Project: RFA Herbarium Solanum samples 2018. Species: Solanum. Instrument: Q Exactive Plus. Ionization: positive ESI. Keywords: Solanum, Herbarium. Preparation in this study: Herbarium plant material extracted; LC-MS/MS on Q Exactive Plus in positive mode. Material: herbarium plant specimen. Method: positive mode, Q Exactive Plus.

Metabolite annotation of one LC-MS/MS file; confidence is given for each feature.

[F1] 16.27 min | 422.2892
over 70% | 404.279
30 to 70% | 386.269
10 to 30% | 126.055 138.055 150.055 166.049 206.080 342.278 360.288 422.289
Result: Composition C24H40NO5+; not identified further.
Fragment ions: m/z 126.055 C6H8NO2+; m/z 138.055 C7H8NO2+; m/z 150.055 C8H8NO2+; m/z 166.049 C8H8NO3+; m/z 206.080 C11H12NO3+; m/z 342.278 C23H36NO+ (loss of CH4O4); m/z 360.288 C23H38NO2+ (loss of CH2O3); m/z 386.269 C24H36NO3+ (loss of 2 H2O); m/z 404.279 C24H38NO4+ (loss of H2O); m/z 422.289 precursor

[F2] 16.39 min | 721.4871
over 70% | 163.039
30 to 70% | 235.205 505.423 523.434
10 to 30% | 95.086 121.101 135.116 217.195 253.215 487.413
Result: C41H69O10+; most likely C41H68O10 as [M+H]+. No structure assigned.
Fragment ions: m/z 95.086 C7H11+; m/z 121.101 C9H13+; m/z 135.116 C10H15+; m/z 163.039 C9H7O3+; m/z 217.195 C16H25+; m/z 235.205 C16H27O+; m/z 253.215 C16H29O2+; m/z 487.413 C32H55O3+; m/z 505.423 C32H57O4+; m/z 523.434 C32H59O5+

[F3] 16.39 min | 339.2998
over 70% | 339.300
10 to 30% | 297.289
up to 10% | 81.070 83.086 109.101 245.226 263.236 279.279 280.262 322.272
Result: Composition C20H39N2O2+; not identified further.
Fragment ions: m/z 81.070 C6H9+; m/z 83.086 C6H11+; m/z 109.101 C8H13+; m/z 245.226 C18H29+ (loss of C2H10N2O2); m/z 263.236 C18H31O+ (loss of C2H8N2O); m/z 279.279 C18H35N2+ (loss of C2H4O2); m/z 297.289 C18H37N2O+ (loss of C2H2O); m/z 339.300 precursor

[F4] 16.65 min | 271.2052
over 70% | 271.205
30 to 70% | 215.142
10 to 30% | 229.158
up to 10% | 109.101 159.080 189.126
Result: Composition C19H27O+; not identified further.
Fragment ions: m/z 109.101 C8H13+; m/z 159.080 C11H11O+; m/z 215.142 C15H19O+ (loss of C4H8); m/z 229.158 C16H21O+ (loss of C3H6); m/z 271.205 precursor

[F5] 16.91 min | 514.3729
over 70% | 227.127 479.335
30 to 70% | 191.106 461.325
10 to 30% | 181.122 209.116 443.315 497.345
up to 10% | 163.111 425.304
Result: C28H52NO7+; most likely C28H48O7 as [M+NH4]+. No structure assigned.
Fragment ions: m/z 163.111 C11H15O+; m/z 181.122 C11H17O2+; m/z 191.106 C12H15O2+; m/z 209.116 C12H17O3+; m/z 227.127 C12H19O4+; m/z 425.304 C28H41O3+ (loss of H11NO4); m/z 443.315 C28H43O4+ (loss of H9NO3); m/z 461.325 C28H45O5+ (loss of 2 H2O + NH3); m/z 479.335 C28H47O6+ (loss of H2O + NH3); m/z 497.345 C28H49O7+ (loss of NH3)

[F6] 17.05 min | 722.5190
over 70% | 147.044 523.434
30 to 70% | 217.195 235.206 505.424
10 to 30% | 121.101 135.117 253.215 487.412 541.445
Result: C41H72NO9+; most likely C41H68O9 as [M+NH4]+. No structure assigned.
Fragment ions: m/z 121.101 C9H13+; m/z 135.117 C10H15+; m/z 147.044 C9H7O2+; m/z 217.195 C16H25+; m/z 235.206 C16H27O+; m/z 253.215 C16H29O2+; m/z 505.424 C32H57O4+; m/z 523.434 C32H59O5+; m/z 541.445 C32H61O6+

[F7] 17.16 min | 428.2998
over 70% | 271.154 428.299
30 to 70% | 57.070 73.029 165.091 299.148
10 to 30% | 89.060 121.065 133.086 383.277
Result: C23H42NO6+; most likely C23H38O6 as [M+NH4]+. No structure assigned.
Fragment ions: m/z 57.070 C4H9+; m/z 73.029 C3H5O2+; m/z 121.065 C8H9O+; m/z 165.091 C10H13O2+; m/z 271.154 C14H23O5+; m/z 299.148 C15H23O6+; m/z 428.299 precursor
Ranked candidates for C23H38O6 [M+NH4]+: CC(C)(C)CC(C)(C)c1ccc(OCCOCCOCCOCCOC=O)cc1 (in silico): 19%; not listed: 81%

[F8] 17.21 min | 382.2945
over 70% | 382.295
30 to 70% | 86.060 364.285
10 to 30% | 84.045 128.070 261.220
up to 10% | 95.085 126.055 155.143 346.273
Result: Composition C22H40NO4+; not identified further.
Fragment ions: m/z 84.045 C4H6NO+; m/z 86.060 C4H8NO+; m/z 95.085 C7H11+; m/z 126.055 C6H8NO2+; m/z 128.070 C6H10NO2+; m/z 155.143 C10H19O+; m/z 261.220 C18H29O+; m/z 346.273 C22H36NO2+ (loss of 2 H2O); m/z 364.285 C22H38NO3+ (loss of H2O); m/z 382.295 precursor

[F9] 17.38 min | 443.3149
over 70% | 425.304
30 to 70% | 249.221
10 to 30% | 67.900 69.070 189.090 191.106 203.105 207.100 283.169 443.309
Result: Composition C28H43O4+; not identified further.
Fragment ions: m/z 69.070 C5H9+; m/z 189.090 C12H13O2+; m/z 191.106 C12H15O2+; m/z 203.105 C13H15O2+; m/z 207.100 C12H15O3+; m/z 249.221 C17H29O+; m/z 283.169 C19H23O2+; m/z 425.304 C28H41O3+ (loss of H2O)

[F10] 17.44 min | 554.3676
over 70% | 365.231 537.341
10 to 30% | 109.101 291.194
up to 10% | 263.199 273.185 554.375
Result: Ion formula probably C30H52NO8+.
Fragment ions: m/z 109.101 C8H13+; m/z 273.185 C18H25O2+; m/z 291.194 C18H27O3+; m/z 365.231 C21H33O5+; m/z 537.341 C30H49O8+ (loss of NH3)

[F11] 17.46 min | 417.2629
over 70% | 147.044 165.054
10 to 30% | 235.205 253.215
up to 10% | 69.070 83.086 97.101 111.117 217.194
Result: Ion formula probably C25H37O5+.
Fragment ions: m/z 69.070 C5H9+; m/z 83.086 C6H11+; m/z 97.101 C7H13+; m/z 111.117 C8H15+; m/z 147.044 C9H7O2+; m/z 165.054 C9H9O3+; m/z 217.194 C16H25+; m/z 235.205 C16H27O+; m/z 253.215 C16H29O2+

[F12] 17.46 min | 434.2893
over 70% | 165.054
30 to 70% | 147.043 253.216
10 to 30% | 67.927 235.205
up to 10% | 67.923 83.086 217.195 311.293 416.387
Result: Composition C25H40NO5+; not identified further.
Fragment ions: m/z 83.086 C6H11+; m/z 147.043 C9H7O2+; m/z 165.054 C9H9O3+; m/z 217.195 C16H25+; m/z 235.205 C16H27O+; m/z 253.216 C16H29O2+

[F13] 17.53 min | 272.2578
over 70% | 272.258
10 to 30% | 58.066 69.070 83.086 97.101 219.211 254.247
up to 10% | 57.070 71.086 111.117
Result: C16H34NO2+; most likely C16H33NO2 as [M+H]+. No structure assigned.
Fragment ions: m/z 57.070 C4H9+; m/z 58.066 C3H8N+; m/z 69.070 C5H9+; m/z 71.086 C5H11+; m/z 83.086 C6H11+; m/z 97.101 C7H13+; m/z 111.117 C8H15+; m/z 219.211 C16H27+ (loss of 2 H2O + NH3); m/z 254.247 C16H32NO+ (loss of H2O); m/z 272.258 precursor

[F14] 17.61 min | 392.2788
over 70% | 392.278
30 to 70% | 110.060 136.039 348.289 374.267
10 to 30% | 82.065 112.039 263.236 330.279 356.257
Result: Composition C23H38NO4+; not identified further.
Fragment ions: m/z 82.065 C5H8N+; m/z 110.060 C6H8NO+; m/z 112.039 C5H6NO2+; m/z 136.039 C7H6NO2+; m/z 263.236 C18H31O+; m/z 330.279 C22H36NO+ (loss of CH2O3); m/z 348.289 C22H38NO2+ (loss of CO2); m/z 356.257 C23H34NO2+ (loss of 2 H2O); m/z 374.267 C23H36NO3+ (loss of H2O); m/z 392.278 precursor

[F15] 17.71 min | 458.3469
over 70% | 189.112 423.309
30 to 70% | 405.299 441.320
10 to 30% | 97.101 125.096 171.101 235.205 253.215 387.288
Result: C25H48NO6+; most likely C25H44O6 as [M+NH4]+. No structure assigned.
Fragment ions: m/z 97.101 C7H13+; m/z 125.096 C8H13O+; m/z 171.101 C9H15O3+; m/z 189.112 C9H17O4+; m/z 235.205 C16H27O+; m/z 253.215 C16H29O2+; m/z 387.288 C25H39O3+ (loss of H9NO3); m/z 405.299 C25H41O4+ (loss of 2 H2O + NH3); m/z 423.309 C25H43O5+ (loss of H2O + NH3); m/z 441.320 C25H45O6+ (loss of NH3)

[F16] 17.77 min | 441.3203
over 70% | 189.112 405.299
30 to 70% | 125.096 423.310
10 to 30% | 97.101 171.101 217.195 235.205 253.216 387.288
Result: Composition C25H45O6+; not identified further.
Fragment ions: m/z 97.101 C7H13+; m/z 125.096 C8H13O+; m/z 171.101 C9H15O3+; m/z 189.112 C9H17O4+; m/z 217.195 C16H25+; m/z 235.205 C16H27O+; m/z 253.216 C16H29O2+; m/z 387.288 C25H39O3+ (loss of 3 H2O); m/z 405.299 C25H41O4+ (loss of 2 H2O); m/z 423.310 C25H43O5+ (loss of H2O)

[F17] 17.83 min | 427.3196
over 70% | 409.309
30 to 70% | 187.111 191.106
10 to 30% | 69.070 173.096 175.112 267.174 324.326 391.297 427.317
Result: Composition C28H43O3+; not identified further.
Fragment ions: m/z 69.070 C5H9+; m/z 173.096 C12H13O+; m/z 175.112 C12H15O+; m/z 187.111 C13H15O+; m/z 191.106 C12H15O2+; m/z 267.174 C19H23O+; m/z 409.309 C28H41O2+ (loss of H2O); m/z 427.317 precursor

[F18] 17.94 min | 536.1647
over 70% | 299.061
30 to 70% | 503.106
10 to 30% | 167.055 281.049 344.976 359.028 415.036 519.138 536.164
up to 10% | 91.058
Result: Unknown.

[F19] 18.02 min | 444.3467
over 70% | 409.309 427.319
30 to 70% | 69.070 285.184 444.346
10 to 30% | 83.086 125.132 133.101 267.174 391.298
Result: Composition C28H46NO3+; not identified further.
Fragment ions: m/z 69.070 C5H9+; m/z 83.086 C6H11+; m/z 125.132 C9H17+; m/z 133.101 C10H13+; m/z 285.184 C19H25O2+; m/z 391.298 C28H39O+ (loss of 2 H2O + NH3); m/z 409.309 C28H41O2+ (loss of H2O + NH3); m/z 427.319 C28H43O3+ (loss of NH3); m/z 444.346 precursor

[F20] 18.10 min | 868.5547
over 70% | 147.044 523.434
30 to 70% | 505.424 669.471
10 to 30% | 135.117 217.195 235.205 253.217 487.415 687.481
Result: C50H78NO11+; most likely C50H74O11 as [M+NH4]+. No structure assigned.
Fragment ions: m/z 135.117 C10H15+; m/z 147.044 C9H7O2+; m/z 217.195 C16H25+; m/z 235.205 C16H27O+; m/z 253.217 C16H29O2+; m/z 487.415 C32H55O3+; m/z 505.424 C32H57O4+; m/z 523.434 C32H59O5+; m/z 669.471 C41H65O7+; m/z 687.481 C41H67O8+

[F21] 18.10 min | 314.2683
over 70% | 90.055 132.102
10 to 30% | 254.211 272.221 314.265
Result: C18H36NO3+; most likely C18H35NO3 as [M+H]+. No structure assigned.
Fragment ions: m/z 90.055 C3H8NO2+; m/z 132.102 C6H14NO2+; m/z 254.211 C15H28NO2+ (loss of C3H8O); m/z 272.221 C15H30NO3+ (loss of C3H6); m/z 314.265 precursor

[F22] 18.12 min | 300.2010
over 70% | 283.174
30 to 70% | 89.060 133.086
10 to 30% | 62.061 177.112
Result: Composition C12H30NO7+; not identified further. Class: Organooxygen compounds.
Fragment ions: m/z 89.060 C4H9O2+; m/z 133.086 C6H13O3+; m/z 283.174 C12H27O7+ (loss of NH3)

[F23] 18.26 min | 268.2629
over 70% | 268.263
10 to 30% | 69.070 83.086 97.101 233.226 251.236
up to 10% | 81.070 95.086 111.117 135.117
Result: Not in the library, but it fragments like FA 18:1 amide offset by -14.0157 = -CH2. That gives C17H33NO ([M+H]+). Suggests one CH2 fewer (demethylated form or lower homolog).
Fragment ions: m/z 69.070 C5H9+; m/z 81.070 C6H9+; m/z 83.086 C6H11+; m/z 95.086 C7H11+; m/z 97.101 C7H13+; m/z 111.117 C8H15+; m/z 135.117 C10H15+; m/z 233.226 C17H29+ (loss of H2O + NH3); m/z 251.236 C17H31O+ (loss of NH3); m/z 268.263 precursor

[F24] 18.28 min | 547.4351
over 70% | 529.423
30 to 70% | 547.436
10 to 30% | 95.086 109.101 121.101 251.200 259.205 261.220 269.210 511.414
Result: Composition C34H59O5+; not identified further.
Fragment ions: m/z 95.086 C7H11+; m/z 109.101 C8H13+; m/z 121.101 C9H13+; m/z 251.200 C16H27O2+; m/z 259.205 C18H27O+; m/z 261.220 C18H29O+; m/z 511.414 C34H55O3+ (loss of 2 H2O); m/z 529.423 C34H57O4+ (loss of H2O); m/z 547.436 precursor

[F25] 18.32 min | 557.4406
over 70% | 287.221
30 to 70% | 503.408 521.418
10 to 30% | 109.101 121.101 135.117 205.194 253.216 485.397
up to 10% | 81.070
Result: C32H61O7+; most likely C32H60O7 as [M+H]+. No structure assigned.
Fragment ions: m/z 81.070 C6H9+; m/z 109.101 C8H13+; m/z 121.101 C9H13+; m/z 135.117 C10H15+; m/z 205.194 C15H25+; m/z 253.216 C16H29O2+; m/z 287.221 C16H31O4+; m/z 485.397 C32H53O3+ (loss of H8O4); m/z 503.408 C32H55O4+ (loss of 3 H2O); m/z 521.418 C32H57O5+ (loss of 2 H2O)

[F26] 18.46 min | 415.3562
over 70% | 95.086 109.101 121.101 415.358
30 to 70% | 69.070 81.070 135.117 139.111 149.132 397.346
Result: Level 3: related to the [M+H-H2O]+ ion of Panaxadiol, CC1(C)CCCC(C)(C2CCC3(C)C2C(O)CC2C4(C)CCC(O)C(C)(C)C4CCC23C)O1, with -C2H4 (-28.0313 Da). Ion formula C28H47O2+. Treat the relationship as a lead only.
Fragment ions: m/z 69.070 C5H9+; m/z 81.070 C6H9+; m/z 95.086 C7H11+; m/z 109.101 C8H13+; m/z 121.101 C9H13+; m/z 135.117 C10H15+; m/z 139.111 C9H15O+; m/z 149.132 C11H17+; m/z 397.346 C28H45O+ (loss of H2O); m/z 415.358 precursor

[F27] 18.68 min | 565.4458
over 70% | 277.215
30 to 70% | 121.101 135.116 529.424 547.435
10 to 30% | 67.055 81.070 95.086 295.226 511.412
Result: C34H61O6+ fits the precursor and fragments; [M+H]+ of C34H60O6. Structure not assigned.
Fragment ions: m/z 67.055 C5H7+; m/z 81.070 C6H9+; m/z 95.086 C7H11+; m/z 121.101 C9H13+; m/z 135.116 C10H15+; m/z 277.215 C18H29O2+; m/z 295.226 C18H31O3+; m/z 529.424 C34H57O4+ (loss of 2 H2O); m/z 547.435 C34H59O5+ (loss of H2O)

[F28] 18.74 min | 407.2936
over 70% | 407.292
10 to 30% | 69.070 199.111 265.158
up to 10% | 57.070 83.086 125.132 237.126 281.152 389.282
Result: Ion formula probably C28H39O2+. Another ion of the same compound would help confirm this.
Fragment ions: m/z 57.070 C4H9+; m/z 69.070 C5H9+; m/z 83.086 C6H11+; m/z 125.132 C9H17+; m/z 199.111 C14H15O+; m/z 237.126 C17H17O+; m/z 265.158 C19H21O+; m/z 407.292 precursor

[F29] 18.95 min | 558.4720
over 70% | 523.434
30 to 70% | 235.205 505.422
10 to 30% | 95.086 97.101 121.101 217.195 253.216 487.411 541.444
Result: C32H64NO6+; most likely C32H60O6 as [M+NH4]+. No structure assigned.
Fragment ions: m/z 95.086 C7H11+; m/z 97.101 C7H13+; m/z 121.101 C9H13+; m/z 217.195 C16H25+; m/z 235.205 C16H27O+; m/z 253.216 C16H29O2+; m/z 523.434 C32H59O5+ (loss of H2O + NH3); m/z 541.444 C32H61O6+ (loss of NH3)
Ranked candidates for C32H60O6 [M+NH4]+: Malyngolide dimer, CCCCCCCCCC1(CO)CCC(C)C(=O)OC(CO)(CCCCCCCCC)CCC(C)C(=O)O1: 15%; not listed: 85%

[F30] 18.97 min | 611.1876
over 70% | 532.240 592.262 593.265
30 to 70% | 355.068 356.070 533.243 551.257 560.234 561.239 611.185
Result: No confident match or formula.
